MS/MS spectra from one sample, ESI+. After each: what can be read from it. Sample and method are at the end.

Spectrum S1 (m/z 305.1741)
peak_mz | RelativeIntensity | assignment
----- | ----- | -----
259.169 | 100.0 | C17H23O2+
241.159 | 85.2 | C17H21O+
305.174 | 58.1 | C18H25O4+ precursor
287.164 | 41.9 | C18H23O3+
81.070 | 27.6 | 
95.086 | 25.2 | 
213.164 | 24.8 | C16H21+
223.149 | 24.1 | C17H19+
121.101 | 24.1 | 
107.086 | 21.6 | C8H11+
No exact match. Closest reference: a known compound, C=CC1(C)CC(O)C2(CCC3C(C)(C(=O)O)CCCC3(C)C2=O)C1 ([M+H]+ 335.2217), shifted by -30.0470 (-C2H6). (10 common, 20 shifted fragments) Ion C18H25O4+, neutral C18H24O4. Treat the relationship as a lead only. Elutes at 2.4 min.

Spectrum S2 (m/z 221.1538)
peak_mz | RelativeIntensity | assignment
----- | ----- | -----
133.101 | 100.0 | 
175.112 | 86.8 | C12H15O+
119.086 | 78.1 | C9H11+
221.152 | 77.9 | C14H21O2+ precursor
203.070 | 67.9 | 
175.148 | 64.2 | C13H19+
175.076 | 63.9 | 
147.117 | 63.7 | 
161.096 | 63.4 | C11H13O+
161.133 | 60.9 | C12H17+
The ion is C14H21O2+. Elutes at 2.4 min.

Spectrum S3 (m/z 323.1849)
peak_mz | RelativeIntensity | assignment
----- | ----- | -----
323.184 | 100.0 | C18H27O5+ precursor
277.143 | 54.6 | C16H21O4+
231.138 | 49.4 | C15H19O2+
259.133 | 47.5 | C16H19O3+
305.174 | 38.3 | C18H25O4+
85.065 | 32.2 | C5H9O+
95.086 | 31.2 | C7H11+
259.169 | 30.5 | C17H23O2+
287.164 | 29.1 | C18H23O3+
107.086 | 28.4 | C8H11+
The ion is C18H27O5+. Elutes at 2.4 min.

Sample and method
Source given for the study: environmental samples
MS platform: Q Exactive
Preparation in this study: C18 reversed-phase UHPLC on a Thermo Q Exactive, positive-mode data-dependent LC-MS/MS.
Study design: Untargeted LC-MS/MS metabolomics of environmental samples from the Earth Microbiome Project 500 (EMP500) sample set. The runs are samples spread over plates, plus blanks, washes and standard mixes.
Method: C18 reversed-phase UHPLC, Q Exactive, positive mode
Data set: EMP 500 Metabolomics
MassIVE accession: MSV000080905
